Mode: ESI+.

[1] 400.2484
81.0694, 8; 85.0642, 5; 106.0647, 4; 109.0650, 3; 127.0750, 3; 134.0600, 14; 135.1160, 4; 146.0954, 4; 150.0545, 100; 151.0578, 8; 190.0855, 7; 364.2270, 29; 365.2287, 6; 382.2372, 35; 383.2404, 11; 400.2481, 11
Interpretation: C24H34NO4+; most likely C24H33NO4 as [M+H]+. No structure assigned. Estimated probability 0.88. Retention 628 s.
Candidates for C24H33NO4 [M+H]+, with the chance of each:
  CC(=CCCC(C)=CCc1cc(C(=O)O)ccc1N)CCC=C(C)CCC(=O)O (in silico): 0.17
  other: 0.83
Fragment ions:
  400.2481 precursor
  382.2372 C24H32NO3+ (H2O lost)
  364.2270 C24H30NO2+ (2 H2O lost)
  190.0855 C11H12NO2+
  150.0545 C8H8NO2+
  135.1160 C10H15+
  134.0600 C8H8NO+
  85.0642 C5H9O+
  81.0694 C6H9+

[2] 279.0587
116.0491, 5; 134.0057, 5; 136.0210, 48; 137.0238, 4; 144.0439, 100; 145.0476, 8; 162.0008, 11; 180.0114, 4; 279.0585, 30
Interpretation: C16H11N2OS+; most likely C16H10N2OS as [M+H]+. No structure assigned. Estimated probability 0.99. Retention 617 s.
Candidates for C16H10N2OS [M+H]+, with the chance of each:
  O=C(c1nc2ccccc2s1)c1c[nH]c2ccccc12 (in silico): 0.21
  other: 0.79
Fragment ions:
  279.0585 precursor
  144.0439 C9H6NO+ (C7H5NS lost)
  136.0210 C7H6NS+ (C9H5NO lost)
  134.0057 C7H4NS+ (C9H7NO lost)
  116.0491 C8H6N+ (C8H5NOS lost)

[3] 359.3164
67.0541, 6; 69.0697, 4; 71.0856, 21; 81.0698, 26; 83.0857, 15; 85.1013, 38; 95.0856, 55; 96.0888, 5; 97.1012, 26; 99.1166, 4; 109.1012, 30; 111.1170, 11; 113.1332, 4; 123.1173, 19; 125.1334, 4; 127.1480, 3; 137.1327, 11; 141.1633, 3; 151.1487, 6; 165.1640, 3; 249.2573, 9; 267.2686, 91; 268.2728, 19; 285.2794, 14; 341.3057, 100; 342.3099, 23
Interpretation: Tentative: MG 18:0 (C21H42O4, [M+H]+). Belongs to monoacylglycerol. Retention 944 s.
Fragment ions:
  341.3057 C21H41O3+ (H2O lost)
  285.2794 C18H37O2+ (C3H6O2 lost)
  267.2686 C18H35O+ (C3H8O3 lost)
  249.2573 C18H33+ (C3H10O4 lost)
  165.1640 C12H21+ (C9H22O4 lost)
  151.1487 C11H19+
  137.1327 C10H17+
  123.1173 C9H15+
  111.1170 C8H15+
  109.1012 C8H13+
  99.1166 C7H15+
  97.1012 C7H13+
  95.0856 C7H11+
  85.1013 C6H13+
  83.0857 C6H11+
  81.0698 C6H9+
  71.0856 C5H11+
  69.0697 C5H9+
  67.0541 C5H7+

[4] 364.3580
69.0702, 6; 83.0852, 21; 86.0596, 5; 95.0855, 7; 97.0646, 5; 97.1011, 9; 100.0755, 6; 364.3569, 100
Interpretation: C24H46NO+; most likely C24H45NO as [M+H]+. No structure assigned. Estimated probability 0.80. Retention 1032 s.
Fragment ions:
  364.3569 precursor
  100.0755 C5H10NO+
  97.1011 C7H13+
  97.0646 C6H9O+
  95.0855 C7H11+
  86.0596 C4H8NO+
  83.0852 C6H11+
  69.0702 C5H9+

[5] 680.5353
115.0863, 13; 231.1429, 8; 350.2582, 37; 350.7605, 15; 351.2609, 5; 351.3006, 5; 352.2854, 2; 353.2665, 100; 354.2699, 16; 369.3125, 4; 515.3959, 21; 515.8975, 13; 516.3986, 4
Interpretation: Unknown. Retention 860 s.

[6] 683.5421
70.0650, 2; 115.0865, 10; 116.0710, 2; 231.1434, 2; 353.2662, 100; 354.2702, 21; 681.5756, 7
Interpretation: The ion is C38H76NaO8+. Estimated probability 0.91. Retention 845 s.

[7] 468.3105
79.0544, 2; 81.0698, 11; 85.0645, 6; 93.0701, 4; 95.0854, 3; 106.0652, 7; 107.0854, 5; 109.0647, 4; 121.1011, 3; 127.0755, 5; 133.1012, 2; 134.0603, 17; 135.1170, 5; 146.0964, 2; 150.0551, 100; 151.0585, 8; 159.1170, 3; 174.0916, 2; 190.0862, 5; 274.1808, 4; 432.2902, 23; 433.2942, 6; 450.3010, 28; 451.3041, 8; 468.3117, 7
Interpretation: The ion is C29H42NO4+. Class: Prenol lipids. Estimated probability 0.99. Retention 753 s.
Fragment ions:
  468.3117 precursor
  450.3010 C29H40NO3+ (H2O lost)
  432.2902 C29H38NO2+ (2 H2O lost)
  274.1808 C17H24NO2+ (C12H18O2 lost)
  190.0862 C11H12NO2+
  150.0551 C8H8NO2+
  135.1170 C10H15+
  134.0603 C8H8NO+
  127.0755 C7H11O2+
  107.0854 C8H11+
  106.0652 C7H8N+
  93.0701 C7H9+
  85.0645 C5H9O+
  81.0698 C6H9+

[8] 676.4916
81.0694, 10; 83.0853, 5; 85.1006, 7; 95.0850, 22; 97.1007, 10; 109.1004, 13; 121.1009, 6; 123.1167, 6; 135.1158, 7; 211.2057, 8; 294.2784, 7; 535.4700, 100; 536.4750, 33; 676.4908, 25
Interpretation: Fragments are those of a phosphatidylethanolamine. Mass fits PE 31:1, C36H70NO8P, as [M+H]+. Retention 1152 s.
Fragment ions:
  676.4908 precursor
  535.4700 C34H63O4+ (C2H8NO4P lost)
  294.2784 C19H36NO+
  211.2057 C14H27O+
  135.1158 C10H15+
  123.1167 C9H15+
  121.1009 C9H13+
  109.1004 C8H13+
  97.1007 C7H13+
  95.0850 C7H11+
  85.1006 C6H13+
  83.0853 C6H11+
  81.0694 C6H9+

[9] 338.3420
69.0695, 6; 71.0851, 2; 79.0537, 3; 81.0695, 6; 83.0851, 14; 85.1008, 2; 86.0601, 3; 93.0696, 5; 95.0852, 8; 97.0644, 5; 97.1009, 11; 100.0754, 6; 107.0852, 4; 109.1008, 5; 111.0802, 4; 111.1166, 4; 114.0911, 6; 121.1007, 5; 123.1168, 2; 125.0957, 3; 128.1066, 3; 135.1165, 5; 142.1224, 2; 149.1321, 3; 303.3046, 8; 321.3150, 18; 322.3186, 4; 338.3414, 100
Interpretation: FA 22:1 amide, C22H43NO, [M+H]+ (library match). (fatty acid amide). Retention 1036 s.
Fragment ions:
  338.3414 precursor
  321.3150 C22H41O+ (NH3 lost)
  303.3046 C22H39+ (H2O + NH3 lost)
  149.1321 C11H17+ (C11H27NO lost)
  142.1224 C8H16NO+ (C14H28 lost)
  135.1165 C10H15+
  128.1066 C7H14NO+
  125.0957 C8H13O+
  123.1168 C9H15+
  121.1007 C9H13+
  114.0911 C6H12NO+
  111.1166 C8H15+
  111.0802 C7H11O+
  109.1008 C8H13+
  107.0852 C8H11+
  100.0754 C5H10NO+
  97.1009 C7H13+
  97.0644 C6H9O+
  95.0852 C7H11+
  93.0696 C7H9+
  86.0601 C4H8NO+
  85.1008 C6H13+
  83.0851 C6H11+
  81.0695 C6H9+

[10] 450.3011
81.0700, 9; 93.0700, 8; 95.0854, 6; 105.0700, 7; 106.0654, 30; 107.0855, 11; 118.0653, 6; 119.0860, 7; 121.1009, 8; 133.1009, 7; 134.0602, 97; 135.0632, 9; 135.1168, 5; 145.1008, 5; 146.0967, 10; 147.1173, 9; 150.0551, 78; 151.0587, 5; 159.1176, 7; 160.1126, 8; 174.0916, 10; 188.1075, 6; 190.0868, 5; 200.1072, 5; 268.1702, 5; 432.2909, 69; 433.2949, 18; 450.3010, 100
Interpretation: Ion formula probably C29H40NO3+. Estimated probability 0.70. Retention 756 s.
Fragment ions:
  450.3010 precursor
  432.2909 C29H38NO2+ (H2O lost)
  268.1702 C18H22NO+ (C11H18O2 lost)
  200.1072 C13H14NO+
  190.0868 C11H12NO2+
  188.1075 C12H14NO+
  174.0916 C11H12NO+
  160.1126 C11H14N+
  150.0551 C8H8NO2+
  147.1173 C11H15+
  146.0967 C10H12N+
  145.1008 C11H13+
  135.1168 C10H15+
  134.0602 C8H8NO+
  133.1009 C10H13+
  121.1009 C9H13+
  119.0860 C9H11+
  118.0653 C8H8N+
  107.0855 C8H11+
  106.0654 C7H8N+
  105.0700 C8H9+
  95.0854 C7H11+
  93.0700 C7H9+
  81.0700 C6H9+

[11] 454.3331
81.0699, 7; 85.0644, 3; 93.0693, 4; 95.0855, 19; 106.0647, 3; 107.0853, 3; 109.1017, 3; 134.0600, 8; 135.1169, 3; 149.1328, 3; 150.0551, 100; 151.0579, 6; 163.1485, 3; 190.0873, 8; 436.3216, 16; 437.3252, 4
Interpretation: C29H44NO3+; most likely C29H43NO3 as [M+H]+. No structure assigned. Class: Prenol lipids. Estimated probability 0.91. Retention 774 s.
Fragment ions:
  436.3216 C29H42NO2+ (H2O lost)
  150.0551 C8H8NO2+
  134.0600 C8H8NO+
  95.0855 C7H11+
  81.0699 C6H9+

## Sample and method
Organism or sample type: Burkholderia
Mass spectrometer: impact
Sample: time: 24 h; strain: Burkholderia thailandensis E264; medium: LB; extract: solid-phase extraction
Dataset: Burkholderia trimethoprim LB
MassIVE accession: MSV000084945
